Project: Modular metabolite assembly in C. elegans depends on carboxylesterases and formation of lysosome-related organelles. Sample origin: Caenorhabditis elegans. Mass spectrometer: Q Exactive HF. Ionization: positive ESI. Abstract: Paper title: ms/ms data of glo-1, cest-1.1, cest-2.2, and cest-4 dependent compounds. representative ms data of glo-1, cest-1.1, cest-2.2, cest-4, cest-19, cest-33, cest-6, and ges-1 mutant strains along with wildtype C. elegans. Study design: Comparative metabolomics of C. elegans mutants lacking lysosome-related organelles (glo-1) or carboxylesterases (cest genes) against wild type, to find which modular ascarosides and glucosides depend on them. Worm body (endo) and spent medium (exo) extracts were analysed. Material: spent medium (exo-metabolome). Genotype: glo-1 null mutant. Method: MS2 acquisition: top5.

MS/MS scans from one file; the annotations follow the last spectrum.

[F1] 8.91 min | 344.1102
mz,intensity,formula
56.038,3,
57.073,3,
61.987,4,
72.082,11,C4H10N+
84.081,7,C5H10N+
86.097,13,C5H12N+
93.865,4,
144.081,7,C10H10N+
244.078,5,
285.210,6,
344.110,100,precursor
[F2] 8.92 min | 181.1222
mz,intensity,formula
67.055,12,C5H7+
69.034,8,C4H5O+
79.055,13,C6H7+
81.070,10,C6H9+
85.066,8,C5H9O+ (C6H8O lost)
86.097,9,
93.058,20,
93.070,28,C7H9+ (C4H8O2 lost)
105.070,8,C8H9+ (C3H8O2 lost)
106.066,8,
107.086,19,C8H11+ (C3H6O2 lost)
116.973,13,
119.086,11,C9H11+ (C2H6O2 lost)
121.065,13,C8H9O+ (C3H8O lost)
121.101,100,C9H13+ (C2H4O2 lost)
123.081,13,C8H11O+ (C3H6O lost)
135.117,29,C10H15+ (CH2O2 lost)
139.112,11,C9H15O+ (C2H2O lost)
145.101,17,C11H13+ (2 H2O lost)
153.139,8,
163.112,45,C11H15O+ (H2O lost)
181.122,17,precursor
[F3] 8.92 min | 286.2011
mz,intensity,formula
60.082,11,C3H10N+
62.061,91,C2H8NO+
69.071,4,
81.071,3,
83.086,3,
85.029,100,C4H5O2+
95.086,4,C7H11+
97.102,7,C7H13+
109.102,4,C8H13+
123.117,4,C9H15+
125.096,13,C8H13O+
144.102,3,
189.164,3,
198.092,4,
226.086,11,
227.128,12,C12H19O4+ (C3H9N lost)
268.227,45,
269.211,12,
286.201,16,precursor
[F4] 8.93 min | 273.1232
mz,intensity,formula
62.061,22,C2H8NO+
69.071,6,C5H9+
72.081,8,C4H10N+
79.054,4,C6H7+
83.086,5,C6H11+
84.081,16,C5H10N+
86.097,16,C5H12N+
103.055,21,C8H7+
107.050,16,C7H7O+
125.071,100,C6H9N2O+
131.049,44,C9H7O+
148.120,5,
185.107,11,C12H13N2+ (C3H4O3 lost)
199.087,7,C12H11N2O+ (C3H6O2 lost)
211.088,6,C13H11N2O+ (C2H6O2 lost)
227.119,16,C14H15N2O+ (CH2O2 lost)
237.168,8,
255.077,12,
255.154,5,
255.178,24,
273.124,44,precursor
[F5] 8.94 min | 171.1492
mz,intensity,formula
56.965,3,
72.045,9,C3H6NO+ (C6H13N lost)
83.061,10,C4H7N2+ (C5H12O lost)
83.086,4,C6H11+ (C3H8N2O lost)
86.061,44,C4H8NO+ (C5H11N lost)
86.097,9,C5H12N+ (C4H7NO lost)
88.953,5,
89.071,17,C3H9N2O+ (C6H10 lost)
100.076,27,C5H10NO+ (C4H9N lost)
101.071,4,C4H9N2O+ (C5H10 lost)
107.951,3,
112.112,5,C7H14N+ (C2H5NO lost)
115.087,27,C5H11N2O+ (C4H8 lost)
129.139,44,C7H17N2+ (C2H2O lost)
129.934,5,
130.008,5,
130.967,14,
143.154,6,C8H19N2+ (CO lost)
148.977,8,
153.128,5,
153.138,13,C9H17N2+ (H2O lost)
171.149,100,precursor
[F6] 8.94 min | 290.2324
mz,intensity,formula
62.061,100,C2H8NO+
69.071,6,C5H9+
81.070,4,C6H9+
84.081,3,
86.097,8,C5H12N+
88.040,11,C3H6NO2+
95.086,8,C7H11+
105.070,3,
109.101,6,C8H13+
119.086,3,
133.101,3,
145.101,4,C11H13+
175.148,5,C13H19+
187.148,14,C14H19+
201.165,4,C15H21+ (H11NO4 lost)
211.149,4,
229.159,9,
246.103,4,
254.212,20,C15H28NO2+ (2 H2O lost)
272.223,13,C15H30NO3+ (H2O lost)
[F7] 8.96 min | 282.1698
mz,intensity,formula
62.061,100,C2H8NO+
79.055,7,C6H7+
81.070,9,C6H9+
84.081,14,C5H10N+
86.097,9,C5H12N+
91.055,6,C7H7+
98.061,19,C5H8NO+
107.050,17,C7H7O+
119.050,10,C8H7O+
119.086,8,C9H11+
131.086,7,C10H11+
133.102,12,C10H13+
143.087,6,C11H11+
157.102,18,C12H13+
161.096,17,C11H13O+
175.111,21,
185.096,13,C13H13O+ (C2H11NO3 lost)
203.107,21,C13H15O2+ (C2H9NO2 lost)
220.171,7,C14H22NO+ (CH2O3 lost)
246.150,27,C15H20NO2+ (2 H2O lost)
264.160,46,C15H22NO3+ (H2O lost)
264.196,17,
[F8] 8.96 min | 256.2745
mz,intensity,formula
62.061,14,
69.071,3,
86.097,100,C5H12N+
171.185,5,
238.179,4,
256.275,39,precursor
[F9] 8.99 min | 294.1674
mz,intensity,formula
62.061,7,C2H8NO+
72.081,1,C4H10N+
84.081,3,C5H10N+
86.097,5,C5H12N+
98.097,1,C6H12N+
130.066,2,C9H8N+
144.081,21,C10H10N+
151.123,1,
170.097,5,C12H12N+
223.217,1,
259.122,2,
264.136,1,
276.149,20,
294.167,100,precursor
[F10] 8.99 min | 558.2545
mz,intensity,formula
55.055,9,C4H7+
69.071,3,
83.050,4,C5H7O+
83.086,28,C6H11+
85.065,6,C5H9O+
95.050,32,C6H7O+
109.029,3,
111.081,24,C7H11O+
113.060,19,C6H9O2+
120.045,81,C7H6NO+
127.039,14,C6H7O3+
129.091,40,C7H13O2+
138.055,100,C7H8NO2+
150.055,3,
228.065,19,
237.112,4,
246.076,4,
250.107,13,
255.123,5,C13H19O5+
[F11] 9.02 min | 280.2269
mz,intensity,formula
62.061,100,C2H8NO+
67.055,4,C5H7+
81.070,11,C6H9+
86.097,3,
93.070,8,C7H9+
95.086,10,C7H11+
107.086,6,C8H11+
109.101,8,C8H13+
121.101,14,C9H13+
123.117,7,C9H15+
130.086,4,C6H12NO2+
135.117,24,C10H15+
144.102,5,C7H14NO2+
145.101,5,C11H13+
159.117,5,
177.164,6,C13H21+
191.180,5,C14H23+ (C3H7NO2 lost)
195.186,4,
201.164,15,C15H21+ (C2H9NO2 lost)
219.174,14,C15H23O+ (C2H7NO lost)
262.217,3,
280.228,22,precursor
[F12] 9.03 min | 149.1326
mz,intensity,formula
55.019,5,
55.055,3,C4H7+ (C7H10 lost)
67.055,7,C5H7+ (C6H10 lost)
69.034,2,
69.071,7,C5H9+ (C6H8 lost)
79.055,18,C6H7+ (C5H10 lost)
81.070,24,C6H9+ (C5H8 lost)
83.086,2,
89.941,3,
91.055,4,C7H7+ (C4H10 lost)
93.070,54,C7H9+ (C4H8 lost)
95.086,2,C7H11+ (C4H6 lost)
105.034,5,
105.070,6,C8H9+ (C3H8 lost)
107.050,3,
107.086,44,C8H11+ (C3H6 lost)
107.951,4,
121.065,2,
121.101,24,C9H13+ (C2H4 lost)
130.967,6,
131.086,5,
149.133,100,precursor

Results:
F1 (344.1102): Likely formula C16H19NO6 ([M+Na]+, ion C16H19NNaO6+). This ion alone may not settle the call.
F2 (181.1222): The ion is C11H17O2+.
F3 (286.2011): acylcarnitine; CAR 8:1; C15H27NO4; [M+H]+. The chain is known only by its carbons and double bonds.
F4 (273.1232): Likely formula C15H16N2O3 ([M+H]+, ion C15H17N2O3+).
F5 (171.1492): Likely formula C9H18N2O ([M+H]+, ion C9H19N2O+). Confidence 0.92.
F6 (290.2324): Likely formula C15H31NO4 ([M+H]+, ion C15H32NO4+).
F7 (282.1698): The ion is C15H24NO4+. Confidence 1.00.
F8 (256.2745): Formula only (level 4): C15H33N3, [M+H]+.
F9 (294.1674): The ion is C14H25NNaO4+. This ion alone may not settle the call. Confidence 0.94.
F10 (558.2545): The ion is C26H40NO12+. Confidence 0.98.
F11 (280.2269): [M+H]+ of NAE 15:3, C17H29NO2 (rule-based lipid annotation).
F12 (149.1326): The ion is C11H17+. Confidence 1.00.
